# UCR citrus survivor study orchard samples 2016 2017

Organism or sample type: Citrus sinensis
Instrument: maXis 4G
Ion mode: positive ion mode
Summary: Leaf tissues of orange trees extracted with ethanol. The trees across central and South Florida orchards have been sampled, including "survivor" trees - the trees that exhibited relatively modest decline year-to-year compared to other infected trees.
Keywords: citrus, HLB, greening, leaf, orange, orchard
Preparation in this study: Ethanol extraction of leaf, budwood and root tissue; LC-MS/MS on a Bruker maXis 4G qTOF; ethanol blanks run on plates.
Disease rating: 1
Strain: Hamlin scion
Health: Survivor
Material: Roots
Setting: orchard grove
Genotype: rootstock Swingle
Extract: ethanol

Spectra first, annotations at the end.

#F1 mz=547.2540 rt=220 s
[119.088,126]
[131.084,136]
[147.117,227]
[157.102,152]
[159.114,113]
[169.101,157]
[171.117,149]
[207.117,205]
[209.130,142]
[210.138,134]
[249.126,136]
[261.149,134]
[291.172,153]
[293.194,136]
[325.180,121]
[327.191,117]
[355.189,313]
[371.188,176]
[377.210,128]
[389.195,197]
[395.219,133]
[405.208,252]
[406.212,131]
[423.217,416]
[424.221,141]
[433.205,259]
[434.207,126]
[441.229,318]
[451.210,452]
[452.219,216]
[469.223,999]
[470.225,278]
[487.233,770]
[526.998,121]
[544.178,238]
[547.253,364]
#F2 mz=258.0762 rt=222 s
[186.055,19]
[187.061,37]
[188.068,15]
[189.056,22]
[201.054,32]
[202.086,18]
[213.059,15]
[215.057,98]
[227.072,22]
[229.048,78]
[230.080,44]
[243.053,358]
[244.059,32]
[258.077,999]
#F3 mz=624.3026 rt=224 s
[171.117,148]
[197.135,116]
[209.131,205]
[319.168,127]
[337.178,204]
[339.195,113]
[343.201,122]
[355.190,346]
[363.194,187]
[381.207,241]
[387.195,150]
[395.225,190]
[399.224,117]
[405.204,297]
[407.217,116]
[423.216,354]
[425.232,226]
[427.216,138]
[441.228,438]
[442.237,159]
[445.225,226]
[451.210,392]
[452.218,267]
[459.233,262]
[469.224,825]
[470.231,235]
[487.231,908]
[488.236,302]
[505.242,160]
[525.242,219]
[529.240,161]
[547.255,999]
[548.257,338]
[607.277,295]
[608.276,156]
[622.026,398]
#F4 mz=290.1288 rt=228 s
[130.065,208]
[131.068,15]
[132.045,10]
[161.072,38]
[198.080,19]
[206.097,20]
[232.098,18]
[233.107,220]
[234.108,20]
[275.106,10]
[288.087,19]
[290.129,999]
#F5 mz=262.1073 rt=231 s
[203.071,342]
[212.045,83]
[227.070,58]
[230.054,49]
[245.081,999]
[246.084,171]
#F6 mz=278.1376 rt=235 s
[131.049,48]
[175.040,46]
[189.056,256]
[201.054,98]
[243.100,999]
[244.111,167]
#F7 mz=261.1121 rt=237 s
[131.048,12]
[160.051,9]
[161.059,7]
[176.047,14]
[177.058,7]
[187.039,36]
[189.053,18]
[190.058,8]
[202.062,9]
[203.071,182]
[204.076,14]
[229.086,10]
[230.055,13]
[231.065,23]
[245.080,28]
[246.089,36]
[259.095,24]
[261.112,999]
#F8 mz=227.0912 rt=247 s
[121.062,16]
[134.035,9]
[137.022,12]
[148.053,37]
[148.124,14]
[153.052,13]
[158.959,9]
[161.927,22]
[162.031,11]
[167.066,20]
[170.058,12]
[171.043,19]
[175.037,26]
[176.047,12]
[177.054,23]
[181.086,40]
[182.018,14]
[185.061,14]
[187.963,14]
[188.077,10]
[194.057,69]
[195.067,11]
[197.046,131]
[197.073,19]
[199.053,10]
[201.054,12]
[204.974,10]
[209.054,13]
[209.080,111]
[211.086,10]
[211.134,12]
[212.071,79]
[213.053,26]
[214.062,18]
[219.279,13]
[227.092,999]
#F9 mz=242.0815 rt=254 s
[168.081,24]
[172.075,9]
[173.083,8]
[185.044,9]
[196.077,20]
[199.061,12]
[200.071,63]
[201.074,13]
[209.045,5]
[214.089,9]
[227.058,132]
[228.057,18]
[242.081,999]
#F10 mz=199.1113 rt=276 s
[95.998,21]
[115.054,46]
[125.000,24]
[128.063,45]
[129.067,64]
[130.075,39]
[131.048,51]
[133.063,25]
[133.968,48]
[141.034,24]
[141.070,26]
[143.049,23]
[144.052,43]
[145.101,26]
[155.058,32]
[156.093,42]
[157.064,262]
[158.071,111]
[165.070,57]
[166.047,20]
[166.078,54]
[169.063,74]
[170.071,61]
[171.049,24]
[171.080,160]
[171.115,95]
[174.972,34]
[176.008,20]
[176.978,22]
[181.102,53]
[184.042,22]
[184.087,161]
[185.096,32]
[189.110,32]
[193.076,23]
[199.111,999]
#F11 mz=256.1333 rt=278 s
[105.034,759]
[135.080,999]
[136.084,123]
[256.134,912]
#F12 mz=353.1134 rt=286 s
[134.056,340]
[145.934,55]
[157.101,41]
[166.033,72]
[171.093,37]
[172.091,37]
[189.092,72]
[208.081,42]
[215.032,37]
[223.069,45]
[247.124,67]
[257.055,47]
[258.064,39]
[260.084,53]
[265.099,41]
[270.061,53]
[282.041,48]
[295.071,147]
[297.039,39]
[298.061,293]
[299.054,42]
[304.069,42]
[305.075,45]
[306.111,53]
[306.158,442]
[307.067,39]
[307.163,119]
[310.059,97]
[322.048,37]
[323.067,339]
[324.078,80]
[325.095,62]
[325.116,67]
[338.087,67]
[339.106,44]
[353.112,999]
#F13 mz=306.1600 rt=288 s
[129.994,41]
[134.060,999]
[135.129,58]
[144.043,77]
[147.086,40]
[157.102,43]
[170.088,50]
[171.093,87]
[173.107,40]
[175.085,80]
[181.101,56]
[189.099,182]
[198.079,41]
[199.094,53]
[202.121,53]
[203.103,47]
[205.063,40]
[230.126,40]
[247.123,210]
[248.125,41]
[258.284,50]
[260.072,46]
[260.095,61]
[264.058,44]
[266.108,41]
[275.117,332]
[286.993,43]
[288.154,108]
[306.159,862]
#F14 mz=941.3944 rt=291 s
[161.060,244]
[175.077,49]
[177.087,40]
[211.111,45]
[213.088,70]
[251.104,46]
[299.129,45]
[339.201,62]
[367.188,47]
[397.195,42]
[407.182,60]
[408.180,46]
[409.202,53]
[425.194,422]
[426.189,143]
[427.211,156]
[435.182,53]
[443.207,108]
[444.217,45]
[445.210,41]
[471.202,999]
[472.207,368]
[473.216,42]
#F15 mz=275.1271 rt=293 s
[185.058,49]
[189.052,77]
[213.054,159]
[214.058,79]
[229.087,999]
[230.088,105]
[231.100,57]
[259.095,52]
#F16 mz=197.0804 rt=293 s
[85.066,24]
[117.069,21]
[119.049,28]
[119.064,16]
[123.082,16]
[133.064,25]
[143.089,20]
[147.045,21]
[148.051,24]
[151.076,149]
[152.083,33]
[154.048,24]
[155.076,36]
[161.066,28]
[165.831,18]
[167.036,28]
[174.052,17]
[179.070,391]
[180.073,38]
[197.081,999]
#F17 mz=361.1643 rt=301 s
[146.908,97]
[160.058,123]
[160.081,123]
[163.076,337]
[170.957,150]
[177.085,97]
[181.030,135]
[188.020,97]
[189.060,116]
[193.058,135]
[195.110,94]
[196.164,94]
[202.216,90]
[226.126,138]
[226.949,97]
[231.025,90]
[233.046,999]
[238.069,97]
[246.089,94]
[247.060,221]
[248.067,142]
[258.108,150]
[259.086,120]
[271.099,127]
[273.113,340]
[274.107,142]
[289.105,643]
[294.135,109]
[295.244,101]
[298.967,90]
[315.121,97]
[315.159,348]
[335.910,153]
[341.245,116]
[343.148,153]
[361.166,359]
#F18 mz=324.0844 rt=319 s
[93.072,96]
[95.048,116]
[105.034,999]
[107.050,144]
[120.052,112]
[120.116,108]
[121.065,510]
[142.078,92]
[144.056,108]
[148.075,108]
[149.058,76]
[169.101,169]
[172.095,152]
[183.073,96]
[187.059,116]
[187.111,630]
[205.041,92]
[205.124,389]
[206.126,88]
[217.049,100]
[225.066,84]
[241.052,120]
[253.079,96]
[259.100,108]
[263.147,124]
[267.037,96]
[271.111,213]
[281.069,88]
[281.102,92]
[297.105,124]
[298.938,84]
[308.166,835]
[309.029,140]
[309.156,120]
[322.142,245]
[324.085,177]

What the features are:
F1 (547.2540): Ion formula C29H39O10+; adduct and structure open.
Assigned peaks: m/z 547.253 C29H39O10+ precursor | m/z 487.233 C27H35O8+ (C2H4O2 lost) | m/z 469.223 C27H33O7+ (C2H6O3 lost) | m/z 451.210 C27H31O6+ (C2H8O4 lost) | m/z 441.229 C26H33O6+ | m/z 423.217 C26H31O5+ | m/z 405.208 C26H29O4+ | m/z 395.219 C25H31O4+ | m/z 389.195 C22H29O6+ | m/z 377.210 C25H29O3+ | m/z 355.189 C22H27O4+ | m/z 325.180 C21H25O3+ | m/z 293.194 C14H29O6+ | m/z 291.172 C21H23O+ | m/z 261.149 C16H21O3+ | m/z 249.126 C18H17O+ | m/z 207.117 C16H15+ | m/z 171.117 C13H15+ | m/z 169.101 C13H13+ | m/z 157.102 C12H13+ | m/z 147.117 C11H15+ | m/z 131.084 C10H11+
F2 (258.0762): C14H12NO4+; most likely C14H11NO4 as [M+H]+. No structure assigned.
Assigned peaks: m/z 258.077 C14H12NO4+ precursor | m/z 230.080 C13H12NO3+ (CO lost) | m/z 229.048 C13H9O4+ (CH3N lost) | m/z 202.086 C12H12NO2+ (C2O2 lost) | m/z 201.054 C12H9O3+ (C2H3NO lost) | m/z 189.056 C11H9O3+ (C3H3NO lost) | m/z 186.055 C11H8NO2+ (C3H4O2 lost)
F3 (624.3026): Ion formula C31H46NO12+; adduct and structure open.
Assigned peaks: m/z 608.276 C30H42NO12+ (CH4 lost) | m/z 607.277 C31H43O12+ (NH3 lost) | m/z 547.255 C29H39O10+ (C2H7NO2 lost) | m/z 529.240 C29H37O9+ (C2H9NO3 lost) | m/z 505.242 C27H37O9+ | m/z 487.231 C27H35O8+ | m/z 469.224 C20H37O12+ | m/z 442.237 C29H32NO3+ | m/z 441.228 C26H33O6+ | m/z 427.216 C18H35O11+ | m/z 425.232 C26H33O5+ | m/z 399.224 C17H35O10+ | m/z 381.207 C24H29O4+ | m/z 355.190 C22H27O4+ | m/z 339.195 C22H27O3+ | m/z 337.178 C22H25O3+ | m/z 319.168 C22H23O2+ | m/z 209.131 C16H17+ | m/z 171.117 C13H15+
F4 (290.1288): C18H16N3O+; most likely C18H15N3O as [M+H]+. No structure assigned.
Assigned peaks: m/z 290.129 C18H16N3O+ precursor | m/z 233.107 C16H13N2+ (C2H3NO lost) | m/z 206.097 C15H12N+ (C3H4N2O lost) | m/z 161.072 C9H9N2O+ | m/z 132.045 C8H6NO+ | m/z 130.065 C9H8N+
F5 (262.1073): Ion formula C14H16NO4+; adduct and structure open.
Assigned peaks: m/z 245.081 C14H13O4+ (NH3 lost) | m/z 227.070 C14H11O3+ (H2O + NH3 lost) | m/z 203.071 C12H11O3+ (C2H5NO lost)
F6 (278.1376): C15H20NO4+; most likely C15H16O4 as [M+NH4]+. No structure assigned. Likely class: Coumarins and derivatives.
Assigned peaks: m/z 243.100 C15H15O3+ (H2O + NH3 lost) | m/z 201.054 C12H9O3+ (C3H11NO lost) | m/z 189.056 C11H9O3+ (C4H11NO lost) | m/z 175.040 C10H7O3+ | m/z 131.049 C9H7O+
F7 (261.1121): Ion formula C15H17O4+; adduct and structure open.
Assigned peaks: m/z 261.112 C15H17O4+ precursor | m/z 245.080 C14H13O4+ (CH4 lost) | m/z 231.065 C13H11O4+ (C2H6 lost) | m/z 229.086 C14H13O3+ (CH4O lost) | m/z 203.071 C12H11O3+ (C3H6O lost) | m/z 187.039 C11H7O3+ (C4H10O lost) | m/z 161.059 C10H9O2+ | m/z 131.048 C9H7O+
F8 (227.0912): Ion formula C11H15O5+; adduct and structure open.
Assigned peaks: m/z 227.092 C11H15O5+ precursor | m/z 209.080 C11H13O4+ (H2O lost) | m/z 197.046 C9H9O5+ (C2H6 lost) | m/z 181.086 C10H13O3+ (CH2O2 lost) | m/z 177.054 C10H9O3+ (CH6O2 lost)
Structure candidates for C11H14O5 [M+H]+, most likely first: 1-(2-hydroxy-3,4,6-trimethoxyphenyl)ethanone, COc1cc(OC)c(C(C)=O)c(O)c1OC (0.12) | 1-(2-hydroxy-3,5,6-trimethoxyphenyl)ethanone, COc1cc(OC)c(OC)c(C(C)=O)c1O (0.08) | COc1cc(O)c(C(C)=O)c(OC)c1OC (0.05) | none of these (0.75)
F9 (242.0815): C14H12NO3+; most likely C14H11NO3 as [M+H]+. No structure assigned. Likely class: Quinolines and derivatives.
Assigned peaks: m/z 242.081 C14H12NO3+ precursor | m/z 200.071 C12H10NO2+ (C2H2O lost) | m/z 196.077 C13H10NO+ (CH2O2 lost) | m/z 172.075 C11H10NO+ (C3H2O2 lost) | m/z 168.081 C12H10N+ (C2H2O3 lost)
Structure candidates for C14H11NO3 [M+H]+, most likely first: 1,3-dihydroxy-N-methylacridone, Cn1c2ccccc2c(=O)c2c(O)cc(O)cc21 (0.49) | 3,8-dihydroxy-5-methylphenanthridin-6-one, Cn1c(=O)c2cc(O)ccc2c2ccc(O)cc21 (0.06) | 1,3-dihydroxy-8-methyl-10H-acridin-9-one, Cc1cccc2[nH]c3cc(O)cc(O)c3c(=O)c12 (0.05) | none of these (0.40)
F10 (199.1113): Ion formula C14H15O+; adduct and structure open.
Assigned peaks: m/z 199.111 C14H15O+ precursor | m/z 185.096 C13H13O+ (CH2 lost) | m/z 181.102 C14H13+ (H2O lost) | m/z 171.080 C12H11O+ (C2H4 lost) | m/z 165.070 C13H9+ (CH6O lost) | m/z 157.064 C11H9O+ (C3H6 lost) | m/z 145.101 C11H13+ (C3H2O lost) | m/z 143.049 C10H7O+ (C4H8 lost) | m/z 141.070 C11H9+ (C3H6O lost) | m/z 131.048 C9H7O+ (C5H8 lost) | m/z 115.054 C9H7+ (C5H8O lost)
F11 (256.1333): Ion formula C16H18NO2+; adduct and structure open. Likely class: Benzene and substituted derivatives.
Assigned peaks: m/z 256.134 C16H18NO2+ precursor | m/z 135.080 C9H11O+ | m/z 105.034 C7H5O+
F12 (353.1134): Unknown.
F13 (306.1600): C19H20N3O+; most likely C19H19N3O as [M+H]+. No structure assigned.
Assigned peaks: m/z 306.159 C19H20N3O+ precursor | m/z 275.117 C18H15N2O+ (CH5N lost) | m/z 247.123 C17H15N2+ (C2H5NO lost) | m/z 181.101 C14H13+ | m/z 173.107 C11H13N2+ | m/z 171.093 C11H11N2+ | m/z 157.102 C12H13+ | m/z 144.043 C9H6NO+ | m/z 134.060 C8H8NO+
F14 (941.3944): Ion formula C52H61O16+; adduct and structure open.
Assigned peaks: m/z 473.216 C26H33O8+ | m/z 471.202 C26H31O8+ | m/z 445.210 C21H33O10+ | m/z 443.207 C25H31O7+ | m/z 435.182 C26H27O6+ | m/z 427.211 C25H31O6+ | m/z 425.194 C25H29O6+ | m/z 409.202 C25H29O5+ | m/z 397.195 C31H25+ | m/z 367.188 C23H27O4+ | m/z 339.201 C15H31O8+ | m/z 299.129 C18H19O4+ | m/z 251.104 C17H15O2+ | m/z 211.111 C15H15O+ | m/z 161.060 C10H9O2+
F15 (275.1271): C16H19O4+; most likely C16H18O4 as [M+H]+. No structure assigned.
Assigned peaks: m/z 259.095 C15H15O4+ (CH4 lost) | m/z 231.100 C14H15O3+ (C2H4O lost) | m/z 229.087 C14H13O3+ (C2H6O lost) | m/z 213.054 C13H9O3+ (C3H10O lost) | m/z 185.058 C12H9O2+ (C4H10O2 lost)
Structure candidates for C16H18O4 [M+H]+, most likely first: CCOC(C)(C)C=Cc1cc2ccc(=O)oc2cc1O (in silico) (0.06) | CCOC(C)(C)C1Cc2cc3ccc(=O)oc3cc2O1 (in silico) (0.05) | CCOC1Cc2cc3ccc(=O)oc3cc2OC1(C)C (in silico) (0.03) | none of these (0.86)
F16 (197.0804): Formula C10H12O4, ion [M+H]+. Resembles Xanthoxylin (COc1cc(O)c(C(C)=O)c(OC)c1) but not peak for peak; possibly an isomer. Alternative with the same formula: Divaric acid (CCCc1cc(O)cc(O)c1C(=O)O).
Assigned peaks: m/z 197.081 C10H13O4+ precursor | m/z 179.070 C10H11O3+ (H2O lost) | m/z 151.076 C9H11O2+ (CH2O2 lost) | m/z 147.045 C9H7O2+ (CH6O2 lost) | m/z 133.064 C9H9O+ (CH2O2 + H2O lost) | m/z 119.049 C8H7O+ (C2H6O3 lost)
F17 (361.1643): Ion formula C20H25O6+; adduct and structure open.
Assigned peaks: m/z 361.166 C20H25O6+ precursor | m/z 315.159 C19H23O4+ (CH2O2 lost) | m/z 315.121 C18H19O5+ (C2H6O lost) | m/z 289.105 C16H17O5+ (C4H8O lost) | m/z 273.113 C16H17O4+ (C4H8O2 lost) | m/z 271.099 C16H15O4+ (C4H10O2 lost) | m/z 247.060 C13H11O5+ | m/z 233.046 C12H9O5+ | m/z 163.076 C10H11O2+
F18 (324.0844): C16H15NNaO5+; most likely C16H15NO5 as [M+Na]+. No structure assigned. Likely class: Quinolines and derivatives. This ion alone may not settle the call.
Assigned peaks: m/z 324.085 C16H15NNaO5+ precursor | m/z 241.052 C14H9O4+ (C2H6NNaO lost) | m/z 187.111 C13H15O+ | m/z 169.101 C13H13+ | m/z 148.075 C9H10NO+ | m/z 121.065 C8H9O+ | m/z 107.050 C7H7O+ | m/z 105.034 C7H5O+
